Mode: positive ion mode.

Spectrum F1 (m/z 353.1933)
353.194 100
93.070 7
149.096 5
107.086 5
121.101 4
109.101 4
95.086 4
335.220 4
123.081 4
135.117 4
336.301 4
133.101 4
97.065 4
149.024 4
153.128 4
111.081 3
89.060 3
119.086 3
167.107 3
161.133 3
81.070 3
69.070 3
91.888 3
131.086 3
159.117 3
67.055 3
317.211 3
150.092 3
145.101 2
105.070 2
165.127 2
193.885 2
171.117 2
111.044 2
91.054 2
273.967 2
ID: Ion C17H30NaO6+, likely [M+Na]+ of C17H30O6; structure open. This ion alone may not settle the call. (p = 0.91). Retention time: 4.4 min.
Assigned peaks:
- 353.194: C17H30NaO6+ (precursor)
- 171.117: C13H15+
- 167.107: C10H15O2+
- 165.127: C11H17O+
- 161.133: C12H17+
- 159.117: C12H15+
- 153.128: C10H17O+
- 149.096: C10H13O+
- 149.024: C8H5O3+
- 145.101: C11H13+
- 135.117: C10H15+
- 133.101: C10H13+
- 131.086: C10H11+
- 123.081: C8H11O+
- 121.101: C9H13+
- 119.086: C9H11+
- 111.081: C7H11O+
- 111.044: C6H7O2+
- 109.101: C8H13+
- 107.086: C8H11+
- 105.070: C8H9+
- 97.065: C6H9O+
- 95.086: C7H11+
- 93.070: C7H9+
- 91.054: C7H7+
- 89.060: C4H9O2+
- 81.070: C6H9+
- 69.070: C5H9+
- 67.055: C5H7+

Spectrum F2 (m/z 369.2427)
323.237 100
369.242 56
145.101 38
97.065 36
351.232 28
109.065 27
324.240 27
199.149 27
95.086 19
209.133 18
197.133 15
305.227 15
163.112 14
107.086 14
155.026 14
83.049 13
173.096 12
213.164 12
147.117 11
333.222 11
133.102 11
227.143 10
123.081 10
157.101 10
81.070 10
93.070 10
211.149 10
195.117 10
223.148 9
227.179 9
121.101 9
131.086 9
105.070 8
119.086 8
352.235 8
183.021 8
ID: The ion is C24H33O3+. Likely class: Steroids and steroid derivatives. (p = 1.00). Retention time: 4.4 min.
Assigned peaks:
- 369.242: C24H33O3+ (precursor)
- 351.232: C24H31O2+
- 333.222: C24H29O+
- 323.237: C23H31O+
- 305.227: C23H29+
- 227.179: C17H23+
- 227.143: C16H19O+
- 223.148: C17H19+
- 213.164: C16H21+
- 211.149: C16H19+
- 209.133: C16H17+
- 199.149: C15H19+
- 197.133: C15H17+
- 195.117: C15H15+
- 173.096: C12H13O+
- 163.112: C11H15O+
- 157.101: C12H13+
- 147.117: C11H15+
- 145.101: C11H13+
- 133.102: C10H13+
- 131.086: C10H11+
- 123.081: C8H11O+
- 121.101: C9H13+
- 119.086: C9H11+
- 109.065: C7H9O+
- 107.086: C8H11+
- 105.070: C8H9+
- 97.065: C6H9O+
- 95.086: C7H11+
- 93.070: C7H9+
- 83.049: C5H7O+
- 81.070: C6H9+

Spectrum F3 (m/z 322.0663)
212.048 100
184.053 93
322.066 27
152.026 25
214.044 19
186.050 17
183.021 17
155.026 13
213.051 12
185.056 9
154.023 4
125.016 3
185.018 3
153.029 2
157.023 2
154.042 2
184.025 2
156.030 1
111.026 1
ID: Neutral formula C16H16ClNO2S ([M+H]+); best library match Clopidogrel, SMILES COC(=O)C(c1ccccc1Cl)N1CCc2sccc2C1. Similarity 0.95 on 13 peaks. Retention time: 4.4 min.
Assigned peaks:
- 322.066: C16H17ClNO2S+ (precursor)
- 214.044: C10H13ClNS+
- 212.048: C10H11ClNO2+
- 186.050: C12H10S+•
- 185.018: C9H10ClS+
- 184.053: C9H11ClNO+
- 183.021: C9H8ClO2+
- 155.026: C8H8ClO+
- 152.026: C8H7ClN+
- 125.016: C7H6Cl+ chlorobenzyl

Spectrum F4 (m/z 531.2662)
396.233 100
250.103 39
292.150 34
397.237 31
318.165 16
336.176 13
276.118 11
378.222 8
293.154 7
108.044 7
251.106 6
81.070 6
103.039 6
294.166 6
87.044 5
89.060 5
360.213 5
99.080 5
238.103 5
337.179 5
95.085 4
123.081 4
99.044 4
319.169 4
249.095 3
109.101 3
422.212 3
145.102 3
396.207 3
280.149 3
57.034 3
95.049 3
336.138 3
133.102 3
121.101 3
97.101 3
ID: Ion C32H36FN2O4+, likely [M+H]+ of C32H35FN2O4; structure open. Likely class: Pyrroles. (p = 0.90). Retention time: 4.5 min.
Structure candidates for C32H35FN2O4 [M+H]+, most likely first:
- CC(O)CC(O)CCn1c(-c2ccc(F)cc2)c(-c2ccccc2)c(C(=O)Nc2ccc(O)cc2)c1C(C)C (in silico) (0.13)
- CC(O)CC(O)CCn1c(-c2ccc(F)cc2)c(-c2ccccc2)c(C(=O)Nc2ccccc2O)c1C(C)C (in silico) (0.07)
- not listed (0.80)
Assigned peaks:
- 360.213: C25H27FN+
- 318.165: C22H21FN+
- 294.166: C20H21FN+
- 292.150: C20H19FN+
- 276.118: C19H15FN+
- 250.103: C17H13FN+
- 238.103: C16H13FN+
- 108.044: C6H6NO+
- 103.039: C4H7O3+
- 99.080: C6H11O+
- 95.085: C7H11+
- 87.044: C4H7O2+
- 81.070: C6H9+

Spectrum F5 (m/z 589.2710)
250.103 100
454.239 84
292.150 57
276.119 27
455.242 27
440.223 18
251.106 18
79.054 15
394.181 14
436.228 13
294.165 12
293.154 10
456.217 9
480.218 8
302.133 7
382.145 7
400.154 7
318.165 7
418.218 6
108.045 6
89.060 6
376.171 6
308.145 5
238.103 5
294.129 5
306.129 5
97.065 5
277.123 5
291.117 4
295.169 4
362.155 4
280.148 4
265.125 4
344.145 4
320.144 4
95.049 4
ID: Ion C34H38FN2O6+, likely [M+H]+ of C34H37FN2O6; structure open. Likely class: Pyrroles. (p = 0.97). Retention time: 4.5 min.
Structure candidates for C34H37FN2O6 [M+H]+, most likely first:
- COC(=O)CC(O)CC(O)CCn1c(-c2ccc(F)cc2)c(-c2ccccc2)c(C(=O)Nc2ccc(O)cc2)c1C(C)C (in silico) (0.06)
- COC(=O)CC(O)CC(O)CCn1c(-c2ccc(F)cc2)c(-c2ccccc2)c(C(=O)Nc2ccccc2O)c1C(C)C (in silico) (0.06)
- not listed (0.88)
Assigned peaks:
- 400.154: C25H22NO4+
- 318.165: C22H21FN+
- 294.165: C20H21FN+
- 292.150: C20H19FN+
- 276.119: C19H15FN+
- 250.103: C17H13FN+
- 238.103: C16H13FN+
- 108.045: C6H6NO+
- 97.065: C6H9O+
- 79.054: C6H7+

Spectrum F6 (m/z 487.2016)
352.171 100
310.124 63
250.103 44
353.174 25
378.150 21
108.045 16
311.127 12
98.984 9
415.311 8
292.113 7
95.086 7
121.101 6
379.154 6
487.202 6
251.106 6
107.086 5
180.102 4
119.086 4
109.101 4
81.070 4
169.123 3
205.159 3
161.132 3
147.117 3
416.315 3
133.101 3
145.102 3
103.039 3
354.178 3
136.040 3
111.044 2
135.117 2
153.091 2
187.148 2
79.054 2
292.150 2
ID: Ion C29H28FN2O4+, likely [M+H]+ of C29H27FN2O4; structure open. (p = 0.94). Retention time: 4.5 min.
Structure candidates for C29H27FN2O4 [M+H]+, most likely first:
- CC(C)c1c(C(=O)Nc2ccc(O)cc2)c(-c2ccccc2)c(-c2ccc(F)cc2)n1CCC(=O)O (in silico) (0.22)
- not listed (0.78)
Assigned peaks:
- 487.202: C29H28FN2O4+ (precursor)
- 250.103: C17H13FN+
- 180.102: C10H14NO2+
- 121.101: C9H13+
- 119.086: C9H11+
- 108.045: C6H6NO+
- 107.086: C8H11+
- 95.086: C7H11+

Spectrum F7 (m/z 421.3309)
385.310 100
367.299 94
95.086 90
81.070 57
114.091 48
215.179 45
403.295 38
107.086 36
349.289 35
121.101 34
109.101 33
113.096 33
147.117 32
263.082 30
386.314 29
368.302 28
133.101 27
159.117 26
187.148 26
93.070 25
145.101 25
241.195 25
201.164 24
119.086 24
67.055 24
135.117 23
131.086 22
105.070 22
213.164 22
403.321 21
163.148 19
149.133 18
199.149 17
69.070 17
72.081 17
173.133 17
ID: The ion is C26H45O4+. Likely class: Steroids and steroid derivatives. (p = 1.00). Retention time: 4.5 min.
Assigned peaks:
- 403.321: C26H43O3+
- 385.310: C26H41O2+
- 367.299: C26H39O+
- 349.289: C26H37+
- 215.179: C16H23+
- 213.164: C16H21+
- 201.164: C15H21+
- 199.149: C15H19+
- 187.148: C14H19+
- 173.133: C13H17+
- 163.148: C12H19+
- 159.117: C12H15+
- 149.133: C11H17+
- 147.117: C11H15+
- 145.101: C11H13+
- 135.117: C10H15+
- 133.101: C10H13+
- 131.086: C10H11+
- 121.101: C9H13+
- 119.086: C9H11+
- 113.096: C7H13O+
- 109.101: C8H13+
- 107.086: C8H11+
- 105.070: C8H9+
- 95.086: C7H11+
- 93.070: C7H9+
- 81.070: C6H9+
- 69.070: C5H9+
- 67.055: C5H7+

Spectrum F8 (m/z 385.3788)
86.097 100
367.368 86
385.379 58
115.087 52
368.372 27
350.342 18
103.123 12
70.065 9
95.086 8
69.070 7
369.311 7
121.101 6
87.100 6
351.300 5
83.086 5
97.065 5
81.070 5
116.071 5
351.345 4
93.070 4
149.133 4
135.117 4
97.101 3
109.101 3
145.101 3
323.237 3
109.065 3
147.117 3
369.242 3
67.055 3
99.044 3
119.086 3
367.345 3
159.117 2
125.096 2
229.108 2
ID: Ion C23H49N2O2+, likely [M+H]+ of C23H48N2O2; structure open. Likely class: Fatty Acyls. (p = 0.94). Retention time: 4.5 min.
Structure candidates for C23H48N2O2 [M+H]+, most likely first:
- CCCCCCC(O)CCCCCCCCCCC(=O)NCCCCCN (in silico) (0.06)
- CCCCCCCCC(O)CCCCCCCCC(=O)NCCCCCN (in silico) (0.03)
- CCCCCCCCCCCC(O)CCCCCC(=O)NCCCCCN (in silico) (0.03)
- CCCCCCCCCC(O)CCCCCCCC(=O)NCCCCCN (in silico) (0.03)
- not listed (0.85)
Assigned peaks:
- 385.379: C23H49N2O2+ (precursor)
- 367.368: C23H47N2O+
- 350.342: C23H44NO+
- 121.101: C9H13+
- 116.071: C5H10NO2+
- 115.087: C5H11N2O+
- 103.123: C5H15N2+
- 97.065: C6H9O+
- 95.086: C7H11+
- 86.097: C5H12N+
- 83.086: C6H11+
- 81.070: C6H9+
- 70.065: C4H8N+
- 69.070: C5H9+

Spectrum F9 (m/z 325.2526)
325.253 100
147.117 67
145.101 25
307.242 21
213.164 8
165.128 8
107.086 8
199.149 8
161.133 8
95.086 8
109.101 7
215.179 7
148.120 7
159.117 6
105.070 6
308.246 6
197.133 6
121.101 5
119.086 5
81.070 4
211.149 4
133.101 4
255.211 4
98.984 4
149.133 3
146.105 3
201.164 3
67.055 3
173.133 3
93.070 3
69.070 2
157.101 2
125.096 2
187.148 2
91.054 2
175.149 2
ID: The ion is C23H33O+. (p = 0.99). Retention time: 4.8 min.
Assigned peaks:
- 325.253: C23H33O+ (precursor)
- 307.242: C23H31+
- 255.211: C19H27+
- 215.179: C16H23+
- 213.164: C16H21+
- 211.149: C16H19+
- 201.164: C15H21+
- 199.149: C15H19+
- 197.133: C15H17+
- 165.128: C11H17O+
- 161.133: C12H17+
- 159.117: C12H15+
- 149.133: C11H17+
- 147.117: C11H15+
- 145.101: C11H13+
- 133.101: C10H13+
- 121.101: C9H13+
- 119.086: C9H11+
- 109.101: C8H13+
- 107.086: C8H11+
- 105.070: C8H9+
- 95.086: C7H11+
- 81.070: C6H9+
- 67.055: C5H7+

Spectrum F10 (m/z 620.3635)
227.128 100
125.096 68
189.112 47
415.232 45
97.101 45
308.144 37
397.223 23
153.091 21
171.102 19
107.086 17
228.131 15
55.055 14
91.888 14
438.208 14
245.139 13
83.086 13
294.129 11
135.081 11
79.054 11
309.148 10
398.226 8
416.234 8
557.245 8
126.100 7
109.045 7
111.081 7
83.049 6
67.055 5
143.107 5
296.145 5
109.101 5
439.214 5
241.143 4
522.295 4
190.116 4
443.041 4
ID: The ion is C30H54NO12+. (p = 0.99). Retention time: 4.8 min.
Assigned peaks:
- 415.232: C21H35O8+
- 397.223: C21H33O7+
- 308.144: C23H18N+
- 294.129: C22H16N+
- 245.139: C12H21O5+
- 241.143: C13H21O4+
- 227.128: C12H19O4+
- 189.112: C9H17O4+
- 171.102: C9H15O3+
- 153.091: C9H13O2+
- 143.107: C8H15O2+
- 135.081: C9H11O+
- 125.096: C8H13O+
- 111.081: C7H11O+
- 109.101: C8H13+
- 107.086: C8H11+
- 97.101: C7H13+
- 83.086: C6H11+
- 83.049: C5H7O+
- 79.054: C6H7+
- 67.055: C5H7+
- 55.055: C4H7+

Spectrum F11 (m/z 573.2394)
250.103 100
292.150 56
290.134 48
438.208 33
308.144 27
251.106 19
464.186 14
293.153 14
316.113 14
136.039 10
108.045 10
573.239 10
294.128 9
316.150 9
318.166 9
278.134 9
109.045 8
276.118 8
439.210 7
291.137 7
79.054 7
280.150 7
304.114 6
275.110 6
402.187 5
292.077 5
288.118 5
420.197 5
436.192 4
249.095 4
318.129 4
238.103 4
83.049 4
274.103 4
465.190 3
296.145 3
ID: Ion C33H34FN2O6+, likely [M+H]+ of C33H33FN2O6; structure open. (p = 0.96). Retention time: 4.8 min.
Assigned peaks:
- 573.239: C33H34FN2O6+ (precursor)
- 318.166: C22H21FN+
- 316.150: C22H19FN+
- 292.150: C20H19FN+
- 290.134: C20H17FN+
- 288.118: C20H15FN+
- 280.150: C19H19FN+
- 278.134: C19H17FN+
- 276.118: C19H15FN+
- 250.103: C17H13FN+
- 238.103: C16H13FN+
- 136.039: C7H6NO2+
- 109.045: C7H6F+
- 108.045: C6H6NO+
- 83.049: C5H7O+
- 79.054: C6H7+

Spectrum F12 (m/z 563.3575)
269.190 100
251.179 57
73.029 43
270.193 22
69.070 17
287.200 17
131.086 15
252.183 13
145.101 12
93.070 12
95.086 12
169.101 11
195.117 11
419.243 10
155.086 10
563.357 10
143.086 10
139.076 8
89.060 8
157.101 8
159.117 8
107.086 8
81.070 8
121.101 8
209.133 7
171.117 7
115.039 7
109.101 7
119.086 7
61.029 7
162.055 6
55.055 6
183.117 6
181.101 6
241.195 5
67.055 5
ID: Ion C32H51O8+, likely [M+H]+ of C32H50O8; structure open. Likely class: Steroids and steroid derivatives. (p = 0.97). Retention time: 4.9 min.
Structure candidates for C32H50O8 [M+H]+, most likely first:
- CC1CCC2(OC1)OC1CC3C4CC=C5CC(O)CC(OC6OCC(O)C(O)C6O)C5(C)C4CCC3(C)C1C2C (in silico) (0.07)
- CC1CCC2(OC1)OC1CC3C4CC=C5CC(OC6OCC(O)C(O)C6O)CC(O)C5(C)C4CCC3(C)C1C2C (in silico) (0.03)
- not listed (0.90)
Assigned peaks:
- 563.357: C32H51O8+ (precursor)
- 419.243: C24H35O6+
- 287.200: C19H27O2+
- 269.190: C19H25O+
- 251.179: C19H23+
- 241.195: C18H25+
- 209.133: C16H17+
- 195.117: C15H15+
- 183.117: C14H15+
- 181.101: C14H13+
- 171.117: C13H15+
- 169.101: C13H13+
- 159.117: C12H15+
- 157.101: C12H13+
- 155.086: C12H11+
- 145.101: C11H13+
- 143.086: C11H11+
- 139.076: C8H11O2+
- 131.086: C10H11+
- 121.101: C9H13+
- 119.086: C9H11+
- 115.039: C5H7O3+
- 109.101: C8H13+
- 107.086: C8H11+
- 95.086: C7H11+
- 93.070: C7H9+
- 81.070: C6H9+
- 73.029: C3H5O2+
- 69.070: C5H9+
- 67.055: C5H7+
- 61.029: C2H5O2+
- 55.055: C4H7+

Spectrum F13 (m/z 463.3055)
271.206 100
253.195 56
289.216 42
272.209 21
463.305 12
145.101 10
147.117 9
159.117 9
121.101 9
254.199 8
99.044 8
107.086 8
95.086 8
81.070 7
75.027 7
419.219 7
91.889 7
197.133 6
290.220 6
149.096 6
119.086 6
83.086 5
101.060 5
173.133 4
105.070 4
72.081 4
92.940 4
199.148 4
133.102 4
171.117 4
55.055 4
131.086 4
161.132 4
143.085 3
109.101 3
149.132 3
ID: Ion C27H43O6+, likely [M+H]+ of C27H42O6; structure open. (p = 0.94). Retention time: 4.9 min.
Assigned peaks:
- 463.305: C27H43O6+ (precursor)
- 289.216: C19H29O2+
- 271.206: C19H27O+
- 253.195: C19H25+
- 199.148: C15H19+
- 197.133: C15H17+
- 173.133: C13H17+
- 159.117: C12H15+
- 149.096: C10H13O+
- 147.117: C11H15+
- 145.101: C11H13+
- 121.101: C9H13+
- 119.086: C9H11+
- 107.086: C8H11+
- 105.070: C8H9+
- 101.060: C5H9O2+
- 99.044: C5H7O2+
- 95.086: C7H11+
- 83.086: C6H11+
- 81.070: C6H9+

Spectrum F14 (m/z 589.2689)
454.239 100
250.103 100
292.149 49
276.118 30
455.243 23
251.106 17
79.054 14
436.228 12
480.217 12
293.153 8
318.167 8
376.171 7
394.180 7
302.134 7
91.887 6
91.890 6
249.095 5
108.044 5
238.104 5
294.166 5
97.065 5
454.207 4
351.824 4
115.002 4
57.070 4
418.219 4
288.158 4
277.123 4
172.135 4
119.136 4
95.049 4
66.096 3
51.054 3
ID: Ion C34H38FN2O6+, likely [M+H]+ of C34H37FN2O6; structure open. Likely class: Pyrroles. (p = 0.99). Retention time: 5.1 min.
Structure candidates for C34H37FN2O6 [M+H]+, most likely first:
- COC(=O)CC(O)CC(O)CCn1c(-c2ccc(F)cc2)c(-c2ccccc2)c(C(=O)Nc2ccc(O)cc2)c1C(C)C (in silico) (0.06)
- COC(=O)CC(O)CC(O)CCn1c(-c2ccc(F)cc2)c(-c2ccccc2)c(C(=O)Nc2ccccc2O)c1C(C)C (in silico) (0.06)
- not listed (0.88)
Assigned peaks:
- 418.219: C27H29FNO2+
- 394.180: C27H24NO2+
- 318.167: C22H21FN+
- 302.134: C21H17FN+
- 294.166: C20H21FN+
- 292.149: C20H19FN+
- 276.118: C19H15FN+
- 250.103: C17H13FN+
- 238.104: C16H13FN+
- 115.002: C4H3O4+
- 108.044: C6H6NO+
- 97.065: C6H9O+
- 79.054: C6H7+
- 57.070: C4H9+

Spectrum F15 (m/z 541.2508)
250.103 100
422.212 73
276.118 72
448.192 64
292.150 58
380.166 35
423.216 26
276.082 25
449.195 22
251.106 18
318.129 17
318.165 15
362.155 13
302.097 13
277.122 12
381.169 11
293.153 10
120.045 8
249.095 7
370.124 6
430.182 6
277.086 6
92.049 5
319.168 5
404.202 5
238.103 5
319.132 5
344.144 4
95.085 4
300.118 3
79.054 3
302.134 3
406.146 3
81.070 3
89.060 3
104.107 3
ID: The ion is C33H34FN2O4+. Likely class: Pyrroles. (p = 1.00). Retention time: 5.1 min.
Assigned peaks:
- 430.182: C27H25FNO3+
- 370.124: C24H17FNO2+
- 318.165: C22H21FN+
- 292.150: C20H19FN+
- 276.118: C19H15FN+
- 250.103: C17H13FN+
- 238.103: C16H13FN+
- 120.045: C7H6NO+
- 92.049: C6H6N+

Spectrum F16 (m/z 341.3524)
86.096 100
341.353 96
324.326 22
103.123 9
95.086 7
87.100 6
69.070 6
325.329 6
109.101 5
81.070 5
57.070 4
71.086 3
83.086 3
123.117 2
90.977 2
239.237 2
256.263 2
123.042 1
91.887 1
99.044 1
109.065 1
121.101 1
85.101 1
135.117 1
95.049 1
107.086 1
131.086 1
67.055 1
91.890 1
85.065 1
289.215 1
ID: Ion C21H45N2O+, likely [M+H]+ of C21H44N2O; structure open. Likely class: Fatty Acyls. (p = 0.97). Retention time: 5.1 min.
Structure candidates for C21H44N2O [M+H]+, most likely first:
- N-(5-aminopentyl)hexadecanamide, CCCCCCCCCCCCCCCC(=O)NCCCCCN (in silico) (0.11)
- not listed (0.89)
Assigned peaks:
- 341.353: C21H45N2O+ (precursor)
- 324.326: C21H42NO+
- 109.101: C8H13+
- 103.123: C5H15N2+
- 95.086: C7H11+
- 86.096: C5H12N+
- 81.070: C6H9+
- 69.070: C5H9+
- 57.070: C4H9+

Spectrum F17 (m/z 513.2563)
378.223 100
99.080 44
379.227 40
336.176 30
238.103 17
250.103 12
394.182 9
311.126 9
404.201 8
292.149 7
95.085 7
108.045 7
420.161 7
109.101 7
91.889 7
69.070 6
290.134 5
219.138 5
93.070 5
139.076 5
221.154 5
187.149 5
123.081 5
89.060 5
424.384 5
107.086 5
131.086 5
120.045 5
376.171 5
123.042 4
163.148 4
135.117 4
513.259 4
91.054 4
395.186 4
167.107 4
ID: Ion C32H34FN2O3+; neutral C32H33FN2O3, RDBE 17; structure open. Retention time: 5.2 min.
Assigned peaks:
- 513.259: C32H34FN2O3+ (precursor)
- 404.201: C29H26NO+
- 292.149: C20H19FN+
- 290.134: C20H17FN+
- 250.103: C17H13FN+
- 238.103: C16H13FN+
- 221.154: C14H21O2+
- 219.138: C14H19O2+
- 163.148: C12H19+
- 123.081: C8H11O+
- 109.101: C8H13+
- 108.045: C6H6NO+
- 107.086: C8H11+
- 99.080: C6H11O+
- 95.085: C7H11+
- 93.070: C7H9+
- 69.070: C5H9+

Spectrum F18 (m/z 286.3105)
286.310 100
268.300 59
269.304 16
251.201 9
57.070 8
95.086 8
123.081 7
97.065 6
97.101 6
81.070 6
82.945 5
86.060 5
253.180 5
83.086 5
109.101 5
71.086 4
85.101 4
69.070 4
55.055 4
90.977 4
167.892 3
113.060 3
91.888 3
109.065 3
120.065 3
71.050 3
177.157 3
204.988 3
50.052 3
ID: Ion C18H40NO+, likely [M+H]+ of C18H39NO; structure open. (p = 0.84). Retention time: 5.2 min.
Assigned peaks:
- 286.310: C18H40NO+ (precursor)
- 268.300: C18H38N+
- 109.101: C8H13+
- 97.101: C7H13+
- 95.086: C7H11+
- 85.101: C6H13+
- 83.086: C6H11+
- 81.070: C6H9+
- 71.086: C5H11+
- 71.050: C4H7O+
- 69.070: C5H9+
- 57.070: C4H9+
- 55.055: C4H7+
